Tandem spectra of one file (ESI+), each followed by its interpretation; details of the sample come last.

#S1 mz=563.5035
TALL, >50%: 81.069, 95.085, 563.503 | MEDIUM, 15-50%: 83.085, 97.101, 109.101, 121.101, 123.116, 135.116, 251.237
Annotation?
Ion formula C36H67O4+; adduct and structure open. Estimated probability 0.99. Retention time: 622 s.
Peak formulas, by exact mass: 563.503 precursor | 251.237 C17H31O+ | 135.116 C10H15+ | 123.116 C9H15+ | 121.101 C9H13+ | 109.101 C8H13+ | 97.101 C7H13+ | 95.085 C7H11+ | 83.085 C6H11+ | 81.069 C6H9+

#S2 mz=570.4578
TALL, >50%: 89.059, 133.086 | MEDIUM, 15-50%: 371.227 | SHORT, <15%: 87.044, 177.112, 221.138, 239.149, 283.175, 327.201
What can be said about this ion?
C29H64NO9+; most likely C29H60O9 as [M+NH4]+. No structure assigned. Likely class: Organooxygen compounds. Estimated probability 0.96. Retention time: 622 s.
Peak formulas, by exact mass: 371.227 C16H35O9+ loss of C13H29N | 283.175 C12H27O7+ | 177.112 C8H17O4+ | 89.059 C4H9O2+ | 87.044 C4H7O2+
Possible structures for C29H60O9 [M+NH4]+ (probability): CCCCCCCCCCCC(C)OCCOCCOCCOCCOCCOCCOCCOCCO 26% | CCCCCCCCCCCCCOCCOCCOCCOCCOCCOCCOCCOCCO 14% | CCCCCCCCCCC(CC)OCCOCCOCCOCCOCCOCCOCCOCCO (in silico) 4% | CCCCCCC(CCCCCC)OCCOCCOCCOCCOCCOCCOCCOCCO (in silico) 3% | other 53%

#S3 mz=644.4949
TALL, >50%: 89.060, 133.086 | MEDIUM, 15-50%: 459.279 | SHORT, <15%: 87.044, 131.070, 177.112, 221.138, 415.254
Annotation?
C32H70NO11+; most likely C32H66O11 as [M+NH4]+. No structure assigned. Likely class: Organooxygen compounds. Estimated probability 0.90. Retention time: 624 s.
Peak formulas, by exact mass: 459.279 C20H43O11+ loss of C12H27N | 177.112 C8H17O4+ | 89.060 C4H9O2+ | 87.044 C4H7O2+
Possible structures for C32H66O11 [M+NH4]+ (probability): CCCCCCCCCCCCOCCOCCOCCOCCOCCOCCOCCOCCOCCOCCO 37% | CC(C)CC(C)CC(CC(C)C)OCCOCCOCCOCCOCCOCCOCCOCCOCCOCCO 6% | CCCCCCCCCCC(C)OCCOCCOCCOCCOCCOCCOCCOCCOCCOCCO (in silico) 4% | other 53%

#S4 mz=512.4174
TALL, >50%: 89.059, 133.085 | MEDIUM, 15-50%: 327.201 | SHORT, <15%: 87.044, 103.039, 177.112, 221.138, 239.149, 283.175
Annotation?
C26H58NO8+; most likely C26H54O8 as [M+NH4]+. No structure assigned. Likely class: Organooxygen compounds. Estimated probability 0.96. Retention time: 627 s.
Peak formulas, by exact mass: 327.201 C14H31O8+ loss of C12H27N | 283.175 C12H27O7+ | 239.149 C10H23O6+ | 177.112 C8H17O4+ | 89.059 C4H9O2+ | 87.044 C4H7O2+
Possible structures for C26H54O8 [M+NH4]+ (probability): Dodecylheptaglycol, CCCCCCCCCCCCOCCOCCOCCOCCOCCOCCOCCO 30% | CCCCCCCCCCC(C)OCCOCCOCCOCCOCCOCCOCCO (in silico) 5% | other 65%

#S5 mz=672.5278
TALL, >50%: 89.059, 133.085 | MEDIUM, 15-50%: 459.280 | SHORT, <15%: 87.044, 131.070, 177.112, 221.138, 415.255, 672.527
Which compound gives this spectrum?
C34H74NO11+; most likely C34H70O11 as [M+NH4]+. No structure assigned. Likely class: Organooxygen compounds. Estimated probability 0.93. Retention time: 627 s.
Peak formulas, by exact mass: 672.527 precursor | 459.280 C20H43O11+ | 177.112 C8H17O4+ | 89.059 C4H9O2+ | 87.044 C4H7O2+
Possible structures for C34H70O11 [M+NH4]+ (probability): CCCCCCCCCCCCCCOCCOCCOCCOCCOCCOCCOCCOCCOCCOCCO 28% | CCCCCCCCCCCCC(C)OCCOCCOCCOCCOCCOCCOCCOCCOCCOCCO (in silico) 5% | other 67%

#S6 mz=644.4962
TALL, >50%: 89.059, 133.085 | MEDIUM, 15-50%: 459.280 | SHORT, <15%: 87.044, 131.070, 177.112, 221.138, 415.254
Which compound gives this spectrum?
C32H70NO11+; most likely C32H66O11 as [M+NH4]+. No structure assigned. Estimated probability 0.90. Retention time: 628 s.
Peak formulas, by exact mass: 459.280 C20H43O11+ loss of C12H27N | 177.112 C8H17O4+ | 89.059 C4H9O2+ | 87.044 C4H7O2+
Possible structures for C32H66O11 [M+NH4]+ (probability): CCCCCCCCCCCCOCCOCCOCCOCCOCCOCCOCCOCCOCCOCCO 37% | CC(C)CC(C)CC(CC(C)C)OCCOCCOCCOCCOCCOCCOCCOCCOCCOCCO 6% | CCCCCCCCCCC(C)OCCOCCOCCOCCOCCOCCOCCOCCOCCOCCO (in silico) 4% | other 53%

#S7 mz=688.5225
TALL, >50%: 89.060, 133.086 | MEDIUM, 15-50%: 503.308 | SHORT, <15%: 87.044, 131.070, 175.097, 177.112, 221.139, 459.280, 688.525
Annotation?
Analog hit: Polidocanol | CCCCCCCCCCCCOCCOCCOCCOCCOCCOCCOCCOCCOCCO | [M+NH4]+ | delta +88.0524 | +C4H8O2. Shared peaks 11, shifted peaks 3. That gives C34H70O12 ([M+NH4]+). The link is tentative. Retention time: 628 s.
Peak formulas, by exact mass: 688.525 precursor | 503.308 C22H47O12+ loss of C12H27N | 221.139 C10H21O5+ | 177.112 C8H17O4+ | 175.097 C8H15O4+ | 131.070 C6H11O3+ | 89.060 C4H9O2+ | 87.044 C4H7O2+

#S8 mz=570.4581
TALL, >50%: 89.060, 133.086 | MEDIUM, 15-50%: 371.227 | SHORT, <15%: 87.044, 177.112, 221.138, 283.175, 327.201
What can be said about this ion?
C29H64NO9+; most likely C29H60O9 as [M+NH4]+. No structure assigned. Likely class: Organooxygen compounds. Estimated probability 0.96. Retention time: 628 s.
Peak formulas, by exact mass: 371.227 C16H35O9+ loss of C13H29N | 283.175 C12H27O7+ | 177.112 C8H17O4+ | 89.060 C4H9O2+ | 87.044 C4H7O2+
Possible structures for C29H60O9 [M+NH4]+ (probability): CCCCCCCCCCCC(C)OCCOCCOCCOCCOCCOCCOCCOCCO 26% | CCCCCCCCCCCCCOCCOCCOCCOCCOCCOCCOCCOCCO 14% | CCCCCCCCCCC(CC)OCCOCCOCCOCCOCCOCCOCCOCCO (in silico) 4% | CCCCCCC(CCCCCC)OCCOCCOCCOCCOCCOCCOCCOCCO (in silico) 3% | other 53%

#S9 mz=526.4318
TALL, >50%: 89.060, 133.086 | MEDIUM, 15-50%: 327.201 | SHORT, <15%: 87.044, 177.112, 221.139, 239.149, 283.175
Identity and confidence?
C27H60NO8+; most likely C27H56O8 as [M+NH4]+. No structure assigned. Likely class: Organooxygen compounds. Estimated probability 0.99. Retention time: 628 s.
Peak formulas, by exact mass: 327.201 C14H31O8+ loss of C13H29N | 283.175 C12H27O7+ | 239.149 C10H23O6+
Possible structures for C27H56O8 [M+NH4]+ (probability): CCCCCCCCCCCCCOCCOCCOCCOCCOCCOCCOCCO 19% | CCCCCCCCCCCC(C)OCCOCCOCCOCCOCCOCCOCCO (in silico) 10% | other 71%

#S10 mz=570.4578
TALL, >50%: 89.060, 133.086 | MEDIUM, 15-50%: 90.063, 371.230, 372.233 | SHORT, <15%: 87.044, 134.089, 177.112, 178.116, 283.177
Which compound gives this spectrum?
C29H64NO9+; most likely C29H60O9 as [M+NH4]+. No structure assigned. Estimated probability 0.96. Retention time: 629 s.
Peak formulas, by exact mass: 177.112 C8H17O4+ | 89.060 C4H9O2+ | 87.044 C4H7O2+
Possible structures for C29H60O9 [M+NH4]+ (probability): CCCCCCCCCCCC(C)OCCOCCOCCOCCOCCOCCOCCOCCO 26% | CCCCCCCCCCCCCOCCOCCOCCOCCOCCOCCOCCOCCO 14% | CCCCCCCCCCC(CC)OCCOCCOCCOCCOCCOCCOCCOCCO (in silico) 4% | CCCCCCC(CCCCCC)OCCOCCOCCOCCOCCOCCOCCOCCO (in silico) 3% | other 53%

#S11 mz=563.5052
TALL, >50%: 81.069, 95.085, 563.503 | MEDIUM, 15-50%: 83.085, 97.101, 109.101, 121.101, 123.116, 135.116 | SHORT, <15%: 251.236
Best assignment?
C36H67O4+; most likely C36H68O5 as [M+H-H2O]+. No structure assigned. Estimated probability 0.94. Retention time: 629 s.
Peak formulas, by exact mass: 563.503 precursor | 251.236 C17H31O+ | 135.116 C10H15+ | 123.116 C9H15+ | 121.101 C9H13+ | 109.101 C8H13+ | 97.101 C7H13+ | 95.085 C7H11+ | 83.085 C6H11+ | 81.069 C6H9+

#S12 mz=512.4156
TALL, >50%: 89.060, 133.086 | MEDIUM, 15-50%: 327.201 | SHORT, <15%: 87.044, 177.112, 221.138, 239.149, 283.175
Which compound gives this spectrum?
C26H58NO8+; most likely C26H54O8 as [M+NH4]+. No structure assigned. Likely class: Organooxygen compounds. Estimated probability 0.96. Retention time: 631 s.
Peak formulas, by exact mass: 327.201 C14H31O8+ loss of C12H27N | 283.175 C12H27O7+ | 177.112 C8H17O4+ | 89.060 C4H9O2+
Possible structures for C26H54O8 [M+NH4]+ (probability): Dodecylheptaglycol, CCCCCCCCCCCCOCCOCCOCCOCCOCCOCCOCCO 30% | CCCCCCCCCCC(C)OCCOCCOCCOCCOCCOCCOCCO (in silico) 5% | other 65%

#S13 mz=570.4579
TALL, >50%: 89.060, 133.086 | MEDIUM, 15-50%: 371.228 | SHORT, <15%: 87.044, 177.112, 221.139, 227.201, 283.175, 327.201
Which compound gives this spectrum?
C29H64NO9+; most likely C29H60O9 as [M+NH4]+. No structure assigned. Likely class: Organooxygen compounds. Estimated probability 0.96. Retention time: 632 s.
Peak formulas, by exact mass: 371.228 C16H35O9+ loss of C13H29N | 283.175 C12H27O7+ | 227.201 C14H27O2+ | 177.112 C8H17O4+ | 89.060 C4H9O2+ | 87.044 C4H7O2+
Possible structures for C29H60O9 [M+NH4]+ (probability): CCCCCCCCCCCC(C)OCCOCCOCCOCCOCCOCCOCCOCCO 26% | CCCCCCCCCCCCCOCCOCCOCCOCCOCCOCCOCCOCCO 14% | CCCCCCCCCCC(CC)OCCOCCOCCOCCOCCOCCOCCOCCO (in silico) 4% | CCCCCCC(CCCCCC)OCCOCCOCCOCCOCCOCCOCCOCCO (in silico) 3% | other 53%

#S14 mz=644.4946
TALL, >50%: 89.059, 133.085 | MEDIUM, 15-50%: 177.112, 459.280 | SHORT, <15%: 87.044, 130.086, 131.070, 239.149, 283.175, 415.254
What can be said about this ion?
C32H70NO11+; most likely C32H66O11 as [M+NH4]+. No structure assigned. Likely class: Organooxygen compounds. Estimated probability 0.90. Retention time: 632 s.
Peak formulas, by exact mass: 459.280 C20H43O11+ loss of C12H27N | 177.112 C8H17O4+ | 89.059 C4H9O2+ | 87.044 C4H7O2+
Possible structures for C32H66O11 [M+NH4]+ (probability): CCCCCCCCCCCCOCCOCCOCCOCCOCCOCCOCCOCCOCCOCCO 37% | CC(C)CC(C)CC(CC(C)C)OCCOCCOCCOCCOCCOCCOCCOCCOCCOCCO 6% | CCCCCCCCCCC(C)OCCOCCOCCOCCOCCOCCOCCOCCOCCOCCO (in silico) 4% | other 53%

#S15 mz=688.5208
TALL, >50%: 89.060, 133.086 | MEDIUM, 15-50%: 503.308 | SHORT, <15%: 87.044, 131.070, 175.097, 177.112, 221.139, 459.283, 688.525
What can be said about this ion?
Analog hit: Polidocanol | CCCCCCCCCCCCOCCOCCOCCOCCOCCOCCOCCOCCOCCO | [M+NH4]+ | delta +88.0524 | +C4H8O2. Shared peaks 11, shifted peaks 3. Likely C34H70O12, observed as [M+NH4]+. The scaffold is a hypothesis. Retention time: 633 s.
Peak formulas, by exact mass: 688.525 precursor | 503.308 C22H47O12+ loss of C12H27N | 177.112 C8H17O4+ | 175.097 C8H15O4+ | 131.070 C6H11O3+ | 89.060 C4H9O2+ | 87.044 C4H7O2+

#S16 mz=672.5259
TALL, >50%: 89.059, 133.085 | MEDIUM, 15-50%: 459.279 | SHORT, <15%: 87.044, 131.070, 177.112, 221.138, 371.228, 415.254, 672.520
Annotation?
C34H74NO11+; most likely C34H70O11 as [M+NH4]+. No structure assigned. Likely class: Organooxygen compounds. Estimated probability 0.93. Retention time: 633 s.
Peak formulas, by exact mass: 672.520 precursor | 459.279 C20H43O11+ | 177.112 C8H17O4+ | 89.059 C4H9O2+ | 87.044 C4H7O2+
Possible structures for C34H70O11 [M+NH4]+ (probability): CCCCCCCCCCCCCCOCCOCCOCCOCCOCCOCCOCCOCCOCCOCCO 28% | CCCCCCCCCCCCC(C)OCCOCCOCCOCCOCCOCCOCCOCCOCCOCCO (in silico) 5% | other 67%

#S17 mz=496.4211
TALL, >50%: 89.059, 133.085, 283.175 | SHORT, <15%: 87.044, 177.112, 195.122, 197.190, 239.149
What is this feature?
C26H58NO7+; most likely C26H54O7 as [M+NH4]+. No structure assigned. Likely class: Organooxygen compounds. Estimated probability 0.92. Retention time: 633 s.
Peak formulas, by exact mass: 283.175 C12H27O7+ | 239.149 C10H23O6+ | 197.190 C13H25O+ | 195.122 C8H19O5+
Possible structures for C26H54O7 [M+NH4]+ (probability): 3,6,9,12,15,18-Hexaoxadotriacontan-1-ol, CCCCCCCCCCCCCCOCCOCCOCCOCCOCCOCCO 30% | CCCCCCCCCCCCC(C)OCCOCCOCCOCCOCCOCCO (in silico) 7% | other 63%

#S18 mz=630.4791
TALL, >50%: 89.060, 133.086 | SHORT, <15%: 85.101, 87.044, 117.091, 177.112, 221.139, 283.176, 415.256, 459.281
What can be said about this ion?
Level 3: related to the [M+NH4]+ ion of Polidocanol, CCCCCCCCCCCCOCCOCCOCCOCCOCCOCCOCCOCCOCCO, with +CH2O (+30.0106 Da). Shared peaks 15, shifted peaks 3. Likely C31H64O11, observed as [M+NH4]+. Treat the relationship as a lead only. Retention time: 634 s.
Peak formulas, by exact mass: 283.176 C12H27O7+ | 221.139 C10H21O5+ | 177.112 C8H17O4+ | 117.091 C6H13O2+ | 89.060 C4H9O2+ | 87.044 C4H7O2+ | 85.101 C6H13+

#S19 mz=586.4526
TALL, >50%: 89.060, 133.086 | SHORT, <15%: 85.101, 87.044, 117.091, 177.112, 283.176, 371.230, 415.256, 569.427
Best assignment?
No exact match. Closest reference: Polidocanol, CCCCCCCCCCCCOCCOCCOCCOCCOCCOCCOCCOCCOCCO ([M+NH4]+ 600.4681), shifted by -14.0157 (-CH2). 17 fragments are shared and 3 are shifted. Ion C29H64NO10+, neutral C29H60O10. Reads as one CH2 fewer (demethylated form or lower homolog). The scaffold is a hypothesis. Retention time: 635 s.
Peak formulas, by exact mass: 569.427 C29H61O10+ loss of NH3 | 283.176 C12H27O7+ | 177.112 C8H17O4+ | 117.091 C6H13O2+ | 89.060 C4H9O2+ | 87.044 C4H7O2+ | 85.101 C6H13+

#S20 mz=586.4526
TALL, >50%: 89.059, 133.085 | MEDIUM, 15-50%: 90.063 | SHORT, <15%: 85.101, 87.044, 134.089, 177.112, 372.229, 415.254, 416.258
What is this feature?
C29H64NO10+; most likely C29H60O10 as [M+NH4]+. No structure assigned. Likely class: Organooxygen compounds. Estimated probability 0.93. Retention time: 636 s.
Peak formulas, by exact mass: 415.254 C18H39O10+ loss of C11H25N | 177.112 C8H17O4+ | 89.059 C4H9O2+ | 87.044 C4H7O2+ | 85.101 C6H13+
Possible structures for C29H60O10 [M+NH4]+ (probability): CCCCCCCCCCCOCCOCCOCCOCCOCCOCCOCCOCCOCCO 17% | CCCCCCCCCC(C)OCCOCCOCCOCCOCCOCCOCCOCCOCCO (in silico) 5% | other 78%

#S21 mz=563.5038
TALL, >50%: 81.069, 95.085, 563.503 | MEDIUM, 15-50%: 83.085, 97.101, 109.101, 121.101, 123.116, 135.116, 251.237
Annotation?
Ion formula C36H67O4+; adduct and structure open. Likely class: Glycerolipids. Estimated probability 0.99. Retention time: 636 s.
Peak formulas, by exact mass: 563.503 precursor | 251.237 C17H31O+ | 135.116 C10H15+ | 123.116 C9H15+ | 121.101 C9H13+ | 109.101 C8H13+ | 97.101 C7H13+ | 95.085 C7H11+ | 83.085 C6H11+ | 81.069 C6H9+

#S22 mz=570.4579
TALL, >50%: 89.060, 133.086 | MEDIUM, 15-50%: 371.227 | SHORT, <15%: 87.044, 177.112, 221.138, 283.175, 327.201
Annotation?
C29H64NO9+; most likely C29H60O9 as [M+NH4]+. No structure assigned. Estimated probability 0.96. Retention time: 636 s.
Peak formulas, by exact mass: 371.227 C16H35O9+ loss of C13H29N | 283.175 C12H27O7+ | 177.112 C8H17O4+ | 89.060 C4H9O2+ | 87.044 C4H7O2+
Possible structures for C29H60O9 [M+NH4]+ (probability): CCCCCCCCCCCC(C)OCCOCCOCCOCCOCCOCCOCCOCCO 26% | CCCCCCCCCCCCCOCCOCCOCCOCCOCCOCCOCCOCCO 14% | CCCCCCCCCCC(CC)OCCOCCOCCOCCOCCOCCOCCOCCO (in silico) 4% | CCCCCCC(CCCCCC)OCCOCCOCCOCCOCCOCCOCCOCCO (in silico) 3% | other 53%

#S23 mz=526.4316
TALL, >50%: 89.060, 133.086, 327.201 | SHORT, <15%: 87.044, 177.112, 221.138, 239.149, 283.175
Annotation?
C27H60NO8+; most likely C27H56O8 as [M+NH4]+. No structure assigned. Likely class: Organooxygen compounds. Estimated probability 0.99. Retention time: 637 s.
Peak formulas, by exact mass: 327.201 C14H31O8+ loss of C13H29N | 283.175 C12H27O7+ | 239.149 C10H23O6+
Possible structures for C27H56O8 [M+NH4]+ (probability): CCCCCCCCCCCCCOCCOCCOCCOCCOCCOCCOCCO 19% | CCCCCCCCCCCC(C)OCCOCCOCCOCCOCCOCCOCCO (in silico) 10% | other 71%

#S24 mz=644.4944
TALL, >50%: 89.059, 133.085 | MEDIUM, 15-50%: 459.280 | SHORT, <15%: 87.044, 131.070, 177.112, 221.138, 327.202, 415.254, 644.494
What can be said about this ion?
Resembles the [M+NH4]+ spectrum of Polidocanol (CCCCCCCCCCCCOCCOCCOCCOCCOCCOCCOCCOCCOCCO, m/z 600.4681); the precursor differs by +C2H4O. (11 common, 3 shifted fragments) That gives C32H66O11 ([M+NH4]+). The formula is firmer than the structure. Retention time: 637 s.
Peak formulas, by exact mass: 644.494 precursor | 459.280 C20H43O11+ loss of C12H27N | 415.254 C18H39O10+ | 327.202 C14H31O8+ | 221.138 C10H21O5+ | 177.112 C8H17O4+ | 131.070 C6H11O3+ | 89.059 C4H9O2+ | 87.044 C4H7O2+

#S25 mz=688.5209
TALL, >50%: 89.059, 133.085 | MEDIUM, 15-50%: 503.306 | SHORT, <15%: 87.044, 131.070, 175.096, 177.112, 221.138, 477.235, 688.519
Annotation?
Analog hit: Polidocanol | CCCCCCCCCCCCOCCOCCOCCOCCOCCOCCOCCOCCOCCO | [M+NH4]+ | delta +88.0524 | +C4H8O2. (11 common, 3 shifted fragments) That gives C34H70O12 ([M+NH4]+). The formula is firmer than the structure. Retention time: 639 s.
Peak formulas, by exact mass: 688.519 precursor | 503.306 C22H47O12+ loss of C12H27N | 221.138 C10H21O5+ | 177.112 C8H17O4+ | 175.096 C8H15O4+ | 131.070 C6H11O3+ | 89.059 C4H9O2+ | 87.044 C4H7O2+

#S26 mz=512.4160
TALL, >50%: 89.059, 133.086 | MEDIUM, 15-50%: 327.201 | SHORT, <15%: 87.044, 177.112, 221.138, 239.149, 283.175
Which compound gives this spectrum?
C26H58NO8+; most likely C26H54O8 as [M+NH4]+. No structure assigned. Likely class: Organooxygen compounds. Estimated probability 0.96. Retention time: 640 s.
Peak formulas, by exact mass: 327.201 C14H31O8+ loss of C12H27N | 283.175 C12H27O7+ | 239.149 C10H23O6+ | 177.112 C8H17O4+ | 89.059 C4H9O2+
Possible structures for C26H54O8 [M+NH4]+ (probability): Dodecylheptaglycol, CCCCCCCCCCCCOCCOCCOCCOCCOCCOCCOCCO 30% | CCCCCCCCCCC(C)OCCOCCOCCOCCOCCOCCOCCO (in silico) 5% | other 65%

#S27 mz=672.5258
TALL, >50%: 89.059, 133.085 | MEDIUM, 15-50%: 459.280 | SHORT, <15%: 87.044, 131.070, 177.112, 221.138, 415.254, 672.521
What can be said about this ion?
C34H74NO11+; most likely C34H70O11 as [M+NH4]+. No structure assigned. Likely class: Organooxygen compounds. Estimated probability 0.93. Retention time: 640 s.
Peak formulas, by exact mass: 672.521 precursor | 459.280 C20H43O11+ | 177.112 C8H17O4+ | 89.059 C4H9O2+ | 87.044 C4H7O2+
Possible structures for C34H70O11 [M+NH4]+ (probability): CCCCCCCCCCCCCCOCCOCCOCCOCCOCCOCCOCCOCCOCCOCCO 28% | CCCCCCCCCCCCC(C)OCCOCCOCCOCCOCCOCCOCCOCCOCCOCCO (in silico) 5% | other 67%

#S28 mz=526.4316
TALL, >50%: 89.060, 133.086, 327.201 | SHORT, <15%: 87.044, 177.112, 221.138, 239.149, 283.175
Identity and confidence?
C27H60NO8+; most likely C27H56O8 as [M+NH4]+. No structure assigned. Likely class: Organooxygen compounds. Estimated probability 0.99. Retention time: 641 s.
Peak formulas, by exact mass: 327.201 C14H31O8+ loss of C13H29N | 283.175 C12H27O7+ | 239.149 C10H23O6+
Possible structures for C27H56O8 [M+NH4]+ (probability): CCCCCCCCCCCCCOCCOCCOCCOCCOCCOCCOCCO 19% | CCCCCCCCCCCC(C)OCCOCCOCCOCCOCCOCCOCCO (in silico) 10% | other 71%

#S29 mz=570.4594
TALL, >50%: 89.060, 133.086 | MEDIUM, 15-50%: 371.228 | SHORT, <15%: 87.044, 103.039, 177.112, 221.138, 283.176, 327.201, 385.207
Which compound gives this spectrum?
C29H64NO9+; most likely C29H60O9 as [M+NH4]+. No structure assigned. Likely class: Organooxygen compounds. Estimated probability 0.95. Retention time: 643 s.
Peak formulas, by exact mass: 371.228 C16H35O9+ loss of C13H29N | 283.176 C12H27O7+ | 177.112 C8H17O4+ | 103.039 C4H7O3+ | 89.060 C4H9O2+ | 87.044 C4H7O2+
Possible structures for C29H60O9 [M+NH4]+ (probability): CCCCCCCCCCCC(C)OCCOCCOCCOCCOCCOCCOCCOCCO 26% | CCCCCCCCCCCCCOCCOCCOCCOCCOCCOCCOCCOCCO 14% | CCCCCCCCCCC(CC)OCCOCCOCCOCCOCCOCCOCCOCCO (in silico) 4% | CCCCCCC(CCCCCC)OCCOCCOCCOCCOCCOCCOCCOCCO (in silico) 3% | other 53%

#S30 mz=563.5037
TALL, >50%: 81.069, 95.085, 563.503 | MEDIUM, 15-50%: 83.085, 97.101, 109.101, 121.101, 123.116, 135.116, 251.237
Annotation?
Ion formula C36H67O4+; adduct and structure open. Likely class: Glycerolipids. Estimated probability 0.99. Retention time: 643 s.
Peak formulas, by exact mass: 563.503 precursor | 251.237 C17H31O+ | 135.116 C10H15+ | 123.116 C9H15+ | 121.101 C9H13+ | 109.101 C8H13+ | 97.101 C7H13+ | 95.085 C7H11+ | 83.085 C6H11+ | 81.069 C6H9+

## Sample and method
Sample origin: Burkholderia
Acquired on: Orbitrap ID-X
Sample: method: Orbitrap ID-X LC-MS/MS; extract: methanol pellet extraction
Title: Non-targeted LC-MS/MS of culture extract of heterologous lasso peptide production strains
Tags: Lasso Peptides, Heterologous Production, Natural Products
